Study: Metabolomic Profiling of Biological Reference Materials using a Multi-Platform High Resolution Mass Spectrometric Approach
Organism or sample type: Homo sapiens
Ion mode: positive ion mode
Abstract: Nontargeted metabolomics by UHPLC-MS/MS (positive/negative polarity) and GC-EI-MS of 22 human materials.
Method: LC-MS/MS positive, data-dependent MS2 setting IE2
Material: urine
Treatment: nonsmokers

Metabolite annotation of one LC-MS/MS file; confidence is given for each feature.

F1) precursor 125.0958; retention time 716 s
Large, >30%	55.054 [C4H7+ loss of C4H6O], 69.034 [C4H5O+ loss of C4H8], 125.096 [precursor]
Medium, 5-30%	55.018 [C3H3O+ loss of C5H10], 67.054 [C5H7+ loss of C3H6O], 69.070 [C5H9+ loss of C3H4O], 79.054 [C6H7+ loss of C2H6O], 81.070 [C6H9+ loss of C2H4O], 83.049 [C5H7O+ loss of C3H6], 83.085 [C6H11+ loss of C2H2O], 84.044, 96.068, 97.028, 97.065 [C6H9O+ loss of C2H4], 97.076, 97.101 [C7H13+ loss of CO], 102.022, 107.086 [C8H11+ loss of H2O], 120.032
Small, <5%	57.034 [C3H5O+ loss of C5H8], 73.028, 102.028
Assignment: Ion formula C8H13O+; adduct and structure open.

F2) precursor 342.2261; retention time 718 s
Large, >30%	342.227 [precursor]
Medium, 5-30%	60.081 [C3H10N+], 69.070 [C5H9+], 85.028 [C4H5O2+], 111.117 [C8H15+], 121.101 [C9H13+], 139.112 [C9H15O+]
Small, <5%	92.079, 126.911, 142.119, 144.102 [C7H14NO2+ loss of C11H18O3], 145.049 [C6H9O4+ loss of C12H23NO], 163.111 [C11H15O+ loss of C7H17NO4], 181.123 [C11H17O2+ loss of C7H15NO3], 233.153 [C15H21O2+ loss of C3H11NO3], 264.099, 265.143 [C15H21O4+ loss of C3H11NO], 299.765
Assignment: acylcarnitine; CAR 11:2;O; C18H31NO5; [M+H]+.

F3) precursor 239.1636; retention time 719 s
Large, >30%	239.162 [precursor]
Medium, 5-30%	62.982, 81.070 [C6H9+ loss of C8H14O3], 95.085 [C7H11+ loss of C7H12O3], 119.085 [C9H11+ loss of C5H12O3], 123.080 [C8H11O+ loss of C6H12O2], 147.080, 161.132 [C12H17+ loss of C2H6O3], 175.148 [C13H19+ loss of CH2O2 + H2O], 179.142 [C12H19O+ loss of C2H4O2], 185.132 [C14H17+ loss of 3 H2O], 193.158 [C13H21O+ loss of CH2O2], 203.142 [C14H19O+ loss of 2 H2O], 221.153 [C14H21O2+ loss of H2O]
Small, <5%	69.070 [C5H9+ loss of C9H14O3], 93.070 [C7H9+ loss of C7H14O3], 99.080 [C6H11O+ loss of C8H12O2], 109.101 [C8H13+ loss of C6H10O3], 121.100 [C9H13+ loss of C5H10O3], 161.095 [C11H13O+ loss of C3H10O2], 165.090 [C10H13O2+ loss of C4H10O], 195.148
Assignment: Ion formula C14H23O3+; adduct and structure open.

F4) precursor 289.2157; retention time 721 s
Large, >30%	271.205 [C19H27O+ loss of H2O], 289.217 [precursor]
Medium, 5-30%	85.028 [C4H5O2+], 86.032, 145.101 [C11H13+ loss of C8H16O2], 171.117 [C13H15+ loss of C6H14O2], 204.073, 213.163 [C16H21+ loss of C3H8O2], 230.146, 243.175 [C17H23O+ loss of C2H6O], 253.195 [C19H25+ loss of 2 H2O], 271.174
Small, <5%	57.070 [C4H9+], 95.086 [C7H11+ loss of C12H18O2], 143.084, 147.116 [C11H15+ loss of C8H14O2], 157.100 [C12H13+ loss of C7H16O2], 159.116 [C12H15+ loss of C7H14O2], 197.132, 207.137 [C13H19O2+ loss of C6H10], 211.148 [C16H19+ loss of C3H10O2], 229.133
Assignment: Ion formula C19H29O2+; adduct and structure open.
Candidates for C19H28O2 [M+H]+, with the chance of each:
- Dehydroepiandrosterone, CC12CCC3C(CC=C4CC(O)CCC43C)C1CCC2=O 0.30
- CC12CCC(=O)CC1CCC1C2CCC2(C)C1CC1OC12 0.09
- CC12CCC3C(CCC4CC(=O)CCC43C)C1CC(=O)C2 0.07
- CC12CCC3C(CCC4CC5OC5CC43C)C1CCC2=O 0.07
- CC12CCC3C(C(=O)CC4CCCCC43C)C1CCC2=O 0.05
- other 0.42

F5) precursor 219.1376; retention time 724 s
Large, >30%	219.137 [precursor]
Medium, 5-30%	105.070 [C8H9+ loss of C6H10O2], 107.085 [C8H11+ loss of C6H8O2], 119.085 [C9H11+ loss of C5H8O2], 121.101 [C9H13+ loss of C5H6O2], 131.085 [C10H11+ loss of C4H8O2], 135.080 [C9H11O+ loss of C5H8O], 145.101 [C11H13+ loss of C3H6O2], 155.088, 159.116 [C12H15+ loss of C2H4O2], 173.132 [C13H17+ loss of CH2O2], 183.117 [C14H15+ loss of 2 H2O], 191.142 [C13H19O+ loss of CO], 201.127 [C14H17O+ loss of H2O], 201.164
Small, <5%	81.070 [C6H9+ loss of C8H10O2], 93.070 [C7H9+ loss of C7H10O2], 133.065 [C9H9O+ loss of C5H10O], 141.070 [C11H9+ loss of C3H10O2], 163.075 [C10H11O2+ loss of C4H8], 177.055, 201.093
Assignment: Ion formula C14H19O2+; adduct and structure open.

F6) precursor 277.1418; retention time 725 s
Large, >30%	181.050 [C9H9O4+ loss of C7H12], 231.137 [C15H19O2+ loss of CH2O2], 241.122 [C16H17O2+ loss of 2 H2O], 259.132 [C16H19O3+ loss of H2O], 277.142 [precursor]
Medium, 5-30%	81.070 [C6H9+ loss of C10H12O4], 93.070 [C7H9+ loss of C9H12O4], 107.086 [C8H11+ loss of C8H10O4], 151.075 [C9H11O2+ loss of C7H10O2], 165.091 [C10H13O2+ loss of C6H8O2], 175.075 [C11H11O2+ loss of C5H10O2], 179.070 [C10H11O3+ loss of C6H10O], 185.132 [C14H17+ loss of C2H4O4], 189.091 [C12H13O2+ loss of C4H8O2], 199.111 [C14H15O+ loss of C2H6O3], 213.127 [C15H17O+ loss of CH2O2 + H2O], 215.107 [C14H15O2+ loss of C2H6O2], 217.121 [C14H17O2+ loss of C2H4O2], 223.112 [C16H15O+ loss of 3 H2O], 231.101 [C14H15O3+ loss of C2H6O], 259.097, 259.205
Assignment: Ion formula C16H21O4+; adduct and structure open.
Candidates, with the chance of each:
- CC(=CCC1=C(C)C(=O)C(C)=C(C)C1=O)CCC(=O)O as [M+H]+ 0.23
- CC1=C(C)C(=O)C(CCC2(C)CCC(=O)O2)=C(C)C1=O as [M+H]+ 0.13
- Tocopheronic acid, CC1=C(C)C(=O)C(CCC(C)(O)CCC(=O)O)=C(C)C1=O as [M+H-H2O]+ 0.10
- other 0.54

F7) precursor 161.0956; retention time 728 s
Large, >30%	105.070 [C8H9+ loss of C3H4O], 133.101 [C10H13+ loss of CO], 161.096 [precursor]
Medium, 5-30%	81.070 [C6H9+ loss of C5H4O], 91.054 [C7H7+ loss of C4H6O], 117.070 [C9H9+ loss of C2H4O], 119.085 [C9H11+ loss of C2H2O], 143.085 [C11H11+ loss of H2O]
Small, <5%	67.054 [C5H7+ loss of C6H6O], 69.033 [C4H5O+ loss of C7H8], 69.070 [C5H9+ loss of C6H4O], 79.054 [C6H7+ loss of C5H6O], 93.070 [C7H9+ loss of C4H4O], 95.085 [C7H11+ loss of C4H2O], 105.034 [C7H5O+ loss of C4H8], 107.049 [C7H7O+ loss of C4H6], 128.062, 131.085 [C10H11+ loss of CH2O], 133.065 [C9H9O+ loss of C2H4]
Assignment: Ion formula C11H13O+; adduct and structure open.

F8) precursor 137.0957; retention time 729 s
Large, >30%	81.070 [C6H9+ loss of C3H4O], 95.085 [C7H11+ loss of C2H2O], 137.096 [precursor]
Medium, 5-30%	57.070 [C4H9+ loss of C5H4O], 67.054 [C5H7+ loss of C4H6O], 69.070 [C5H9+ loss of C4H4O], 79.054 [C6H7+ loss of C3H6O], 81.033 [C5H5O+ loss of C4H8], 91.054 [C7H7+ loss of C2H6O], 93.070 [C7H9+ loss of C2H4O], 95.049 [C6H7O+ loss of C3H6], 109.065 [C7H9O+ loss of C2H4], 109.101 [C8H13+ loss of CO], 119.085 [C9H11+ loss of H2O]
Small, <5%	55.018 [C3H3O+ loss of C6H10], 55.055 [C4H7+ loss of C5H6O]
Assignment: Ion formula C9H13O+; adduct and structure open.

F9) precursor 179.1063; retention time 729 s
Large, >30%	133.101 [C10H13+ loss of CH2O2], 151.112 [C10H15O+ loss of CO], 161.096 [C11H13O+ loss of H2O], 179.106 [precursor]
Medium, 5-30%	81.070 [C6H9+ loss of C5H6O2], 91.054 [C7H7+ loss of C4H8O2], 93.070 [C7H9+ loss of C4H6O2], 95.049 [C6H7O+ loss of C5H8O], 97.028 [C5H5O2+ loss of C6H10], 105.070 [C8H9+ loss of C3H6O2], 107.085 [C8H11+ loss of C3H4O2], 119.085 [C9H11+ loss of C2H4O2], 143.085 [C11H11+ loss of 2 H2O], 161.132
Small, <5%	67.054 [C5H7+ loss of C6H8O2], 79.054 [C6H7+ loss of C5H8O2], 83.049 [C5H7O+ loss of C6H8O], 113.060 [C6H9O2+ loss of C5H6], 117.070 [C9H9+ loss of C2H6O2], 135.080 [C9H11O+ loss of C2H4O], 135.117 [C10H15+ loss of CO2], 137.096 [C9H13O+ loss of C2H2O]
Assignment: Ion formula C11H15O2+; adduct and structure open.

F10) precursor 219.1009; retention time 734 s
Large, >30%	219.101 [precursor]
Medium, 5-30%	145.101 [C11H13+ loss of C2H2O3], 155.085 [C12H11+ loss of CH2O2 + H2O], 163.075 [C10H11O2+ loss of C3H4O], 173.096 [C12H13O+ loss of CH2O2], 191.106 [C12H15O2+ loss of CO]
Small, <5%	201.127
Assignment: Ion formula C13H15O3+; adduct and structure open. Likely class: Phenylpropanoic acids.

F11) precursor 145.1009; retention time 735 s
Large, >30%	117.070 [C9H9+ loss of C2H4], 145.101 [precursor]
Medium, 5-30%	91.054 [C7H7+ loss of C4H6], 99.044, 105.070 [C8H9+ loss of C3H4], 115.054 [C9H7+ loss of C2H6], 121.966, 122.019, 130.078 [C10H10+•], 143.085
Small, <5%	135.080
Assignment: Ion formula C11H13+; adduct and structure open.

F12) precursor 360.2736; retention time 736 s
Large, >30%	85.028 [C4H5O2+], 278.174, 360.274 [precursor]
Medium, 5-30%	60.081 [C3H10N+], 86.096 [C5H12N+], 181.158 [C12H21O+ loss of C7H17NO4], 280.181, 283.189 [C16H27O4+ loss of C3H11NO]
Small, <5%	144.101 [C7H14NO2+], 163.148 [C12H19+ loss of C7H19NO5], 222.907, 319.163
Assignment: Lipid: CAR 12:0;O (C19H37NO5, [M+H]+).

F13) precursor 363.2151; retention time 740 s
Large, >30%	121.065 [C8H9O+], 363.216 [precursor]
Medium, 5-30%	97.065 [C6H9O+], 187.112 [C13H15O+ loss of C8H16O4], 241.159 [C17H21O+ loss of C4H10O4], 267.173 [C19H23O+ loss of C2H8O4], 269.189 [C19H25O+ loss of C2H6O4], 281.190 [C20H25O+ loss of CH6O4], 291.175 [C21H23O+ loss of H8O4], 297.185 [C20H25O2+ loss of CH6O3], 299.126, 309.184 [C21H25O2+ loss of 3 H2O], 327.195 [C21H27O3+ loss of 2 H2O], 345.206 [C21H29O4+ loss of H2O]
Small, <5%	123.080 [C8H11O+], 135.080 [C9H11O+], 147.117 [C11H15+], 173.096 [C12H13O+ loss of C9H18O4], 201.127 [C14H17O+ loss of C7H14O4], 225.127, 243.174 [C17H23O+ loss of C4H8O4], 249.164 [C19H21+ loss of C2H10O5]
Assignment: [M+H]+ of Hydrocortisone (C21H30O5); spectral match. CC12CCC(=O)C=C1CCC1C2C(O)CC2(C)C1CCC2(O)C(=O)CO. Class: Steroids and steroid derivatives.

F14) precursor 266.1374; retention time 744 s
Large, >30%	72.081 [C4H10N+ loss of C10H10O4], 120.080 [C8H10N+ loss of C6H10O4], 166.086 [C9H12NO2+ loss of C5H8O2], 220.133 [C13H18NO2+ loss of CH2O2]
Medium, 5-30%	92.079, 118.086 [C5H12NO2+ loss of C9H8O2], 130.050 [C5H8NO3+ loss of C9H12O], 237.739, 248.129, 248.172, 266.139 [precursor]
Small, <5%	55.015, 55.054 [C4H7+], 85.108, 93.070 [C7H9+ loss of C7H11NO4], 171.807, 178.007
Assignment: Ion formula C14H20NO4+; adduct and structure open. Likely class: Carboxylic acids and derivatives.

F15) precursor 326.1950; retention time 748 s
Large, >30%	85.028 [C4H5O2+], 267.122 [C14H19O5+ loss of C3H9N], 326.195 [precursor]
Medium, 5-30%	60.081 [C3H10N+], 165.091 [C10H13O2+ loss of C7H15NO3], 183.102 [C10H15O3+ loss of C7H13NO2], 274.189
Small, <5%	256.177, 267.152, 291.212
Assignment: CAR 10:3;O, C17H27NO5, [M+H]+; acylcarnitine by its class-specific fragments.

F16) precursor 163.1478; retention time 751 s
Large, >30%	107.049, 107.085 [C8H11+ loss of C4H8], 121.101 [C9H13+ loss of C3H6], 163.148 [precursor]
Medium, 5-30%	79.054 [C6H7+ loss of C6H12], 81.070 [C6H9+ loss of C6H10], 91.054 [C7H7+ loss of C5H12], 93.070 [C7H9+ loss of C5H10], 95.085 [C7H11+ loss of C5H8], 105.070 [C8H9+ loss of C4H10], 116.966, 117.070, 119.085 [C9H11+ loss of C3H8], 121.065, 121.958, 135.080, 135.117 [C10H15+ loss of C2H4], 139.982, 145.066, 145.101
Small, <5%	55.018, 69.034
Assignment: Ion formula C12H19+; adduct and structure open.

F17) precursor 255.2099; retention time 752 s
Large, >30%	255.210 [precursor]
Medium, 5-30%	145.101 [C11H13+ loss of C8H14], 147.117 [C11H15+ loss of C8H12], 159.117 [C12H15+ loss of C7H12], 173.132 [C13H17+ loss of C6H10]
Small, <5%	81.070 [C6H9+ loss of C13H18], 85.028, 93.070 [C7H9+ loss of C12H18], 95.085 [C7H11+ loss of C12H16], 105.070 [C8H9+ loss of C11H18], 107.085 [C8H11+ loss of C11H16], 109.101 [C8H13+ loss of C11H14], 119.085 [C9H11+ loss of C10H16], 121.101 [C9H13+ loss of C10H14], 131.085 [C10H11+ loss of C9H16], 133.101 [C10H13+ loss of C9H14], 135.117 [C10H15+ loss of C9H12], 161.132 [C12H17+ loss of C7H10], 185.132 [C14H17+ loss of C5H10], 199.148 [C15H19+ loss of C4H8], 213.163 [C16H21+ loss of C3H6], 237.148
Assignment: Ion formula C19H27+; adduct and structure open. Likely class: Steroids and steroid derivatives.

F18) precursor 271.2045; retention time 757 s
Large, >30%	253.195 [C19H25+ loss of H2O], 271.205 [precursor]
Medium, 5-30%	97.065 [C6H9O+ loss of C13H18], 107.085 [C8H11+ loss of C11H16O], 109.101 [C8H13+ loss of C11H14O], 130.050, 135.117 [C10H15+ loss of C9H12O], 147.117 [C11H15+ loss of C8H12O], 159.117 [C12H15+ loss of C7H12O], 161.132 [C12H17+ loss of C7H10O], 171.117 [C13H15+ loss of C6H12O], 175.148 [C13H19+ loss of C6H8O], 197.132 [C15H17+ loss of C4H10O], 248.123
Small, <5%	93.069 [C7H9+ loss of C12H18O], 121.151, 183.117 [C14H15+ loss of C5H12O]
Assignment: Ion formula C19H27O+; adduct and structure open. Likely class: Steroids and steroid derivatives.

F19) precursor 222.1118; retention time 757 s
Large, >30%	91.054 [C7H7+ loss of C5H9NO3], 119.085 [C9H11+ loss of C3H5NO3], 147.080 [C10H11O+ loss of C2H5NO2]
Medium, 5-30%	76.039 [C2H6NO2+ loss of C10H10O], 105.070 [C8H9+ loss of C4H7NO3], 129.070 [C10H9+ loss of C2H7NO3], 162.136, 176.106 [C11H14NO+ loss of CH2O2], 181.072, 204.146, 222.112 [precursor]
Small, <5%	81.028, 142.049 [C6H8NO3+ loss of C6H8], 204.104
Assignment: Ion formula C12H16NO3+; adduct and structure open. Likely class: Carboxylic acids and derivatives.

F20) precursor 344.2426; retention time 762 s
Large, >30%	344.242 [precursor]
Medium, 5-30%	57.070 [C4H9+], 60.081 [C3H10N+], 71.086 [C5H11+], 85.028 [C4H5O2+], 201.072, 237.129, 285.095
Small, <5%	54.962, 86.031, 113.132 [C8H17+], 121.144, 123.116 [C9H15+], 141.127 [C9H17O+], 182.144, 183.062, 199.077, 221.765, 254.126, 285.169 [C15H25O5+ loss of C3H9N]
Assignment: CAR 11:1;O, C18H33NO5, [M+H]+; acylcarnitine by its class-specific fragments.

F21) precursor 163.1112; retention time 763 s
Large, >30%	135.080 [C9H11O+ loss of C2H4], 163.111 [precursor]
Medium, 5-30%	69.034 [C4H5O+ loss of C7H10], 79.054 [C6H7+ loss of C5H8O], 81.070 [C6H9+ loss of C5H6O], 93.070 [C7H9+ loss of C4H6O], 95.085 [C7H11+ loss of C4H4O], 107.049 [C7H7O+ loss of C4H8], 107.085 [C8H11+ loss of C3H4O], 117.070 [C9H9+ loss of C2H6O], 119.085 [C9H11+ loss of C2H4O], 121.065 [C8H9O+ loss of C3H6], 121.101 [C9H13+ loss of C2H2O], 135.116 [C10H15+ loss of CO], 139.982, 145.101 [C11H13+ loss of H2O]
Small, <5%	67.054 [C5H7+ loss of C6H8O], 69.070 [C5H9+ loss of C6H6O], 91.054 [C7H7+ loss of C4H8O], 105.070 [C8H9+ loss of C3H6O], 116.966, 121.957
Assignment: Ion formula C11H15O+; adduct and structure open.

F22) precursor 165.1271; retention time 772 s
Large, >30%	147.117 [C11H15+ loss of H2O], 165.127 [precursor]
Medium, 5-30%	67.054 [C5H7+ loss of C6H10O], 79.054 [C6H7+ loss of C5H10O], 81.070 [C6H9+ loss of C5H8O], 91.054 [C7H7+ loss of C4H10O], 93.070 [C7H9+ loss of C4H8O], 95.085 [C7H11+ loss of C4H6O], 105.070 [C8H9+ loss of C3H8O], 107.085 [C8H11+ loss of C3H6O], 109.101 [C8H13+ loss of C3H4O], 119.085 [C9H11+ loss of C2H6O], 121.101 [C9H13+ loss of C2H4O], 123.080 [C8H11O+ loss of C3H6], 123.116 [C9H15+ loss of C2H2O]
Small, <5%	83.049 [C5H7O+ loss of C6H10], 95.049 [C6H7O+ loss of C5H10], 97.065 [C6H9O+ loss of C5H8], 101.025, 109.065 [C7H9O+ loss of C4H8], 137.096 [C9H13O+ loss of C2H4], 141.978
Assignment: Ion formula C11H17O+; adduct and structure open. Likely class: Organooxygen compounds.

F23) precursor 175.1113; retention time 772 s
Large, >30%	175.111 [precursor]
Medium, 5-30%	91.054 [C7H7+ loss of C5H8O], 105.069 [C8H9+ loss of C4H6O], 119.085 [C9H11+ loss of C3H4O], 129.070 [C10H9+ loss of C2H6O], 131.085 [C10H11+ loss of C2H4O], 133.101 [C10H13+ loss of C2H2O], 147.116 [C11H15+ loss of CO], 157.101 [C12H13+ loss of H2O]
Small, <5%	67.054 [C5H7+ loss of C7H8O], 69.070 [C5H9+ loss of C7H6O], 79.054 [C6H7+ loss of C6H8O], 81.070 [C6H9+ loss of C6H6O], 93.070 [C7H9+ loss of C5H6O], 115.054 [C9H7+ loss of C3H8O], 117.069 [C9H9+ loss of C3H6O], 118.148, 133.064 [C9H9O+ loss of C3H6], 147.081 [C10H11O+ loss of C2H4]
Assignment: Ion formula C12H15O+; adduct and structure open.

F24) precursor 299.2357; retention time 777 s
Large, >30%	281.226 [C21H29+ loss of H2O], 299.236 [precursor]
Medium, 5-30%	81.070 [C6H9+], 95.085 [C7H11+], 129.066, 130.050, 133.101 [C10H13+ loss of C11H18O], 135.116 [C10H15+ loss of C11H16O], 147.076, 147.117 [C11H15+ loss of C10H16O], 149.132 [C11H17+ loss of C10H14O], 159.117 [C12H15+ loss of C9H16O], 161.132 [C12H17+ loss of C9H14O], 173.133 [C13H17+ loss of C8H14O], 199.148 [C15H19+ loss of C6H12O], 225.164 [C17H21+ loss of C4H10O], 255.209 [C19H27+ loss of C2H4O], 271.205 [C19H27O+ loss of C2H4]
Small, <5%	109.101 [C8H13+ loss of C13H18O], 145.101 [C11H13+ loss of C10H18O], 157.101 [C12H13+ loss of C9H18O], 185.132 [C14H17+ loss of C7H14O]
Assignment: Ion formula C21H31O+; adduct and structure open.

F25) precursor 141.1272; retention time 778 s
Large, >30%	71.049 [C4H7O+ loss of C5H10], 71.085 [C5H11+ loss of C4H6O], 99.080 [C6H11O+ loss of C3H6], 141.127 [precursor]
Medium, 5-30%	67.054 [C5H7+ loss of C4H10O], 75.100, 81.070 [C6H9+ loss of C3H8O], 95.013, 95.060, 95.085 [C7H11+ loss of C2H6O], 100.024, 113.964, 116.972, 117.975, 118.035, 118.967, 123.055, 123.063
Small, <5%	57.070 [C4H9+ loss of C5H8O], 67.935, 72.937, 139.057
Assignment: Ion formula C9H17O+; adduct and structure open.
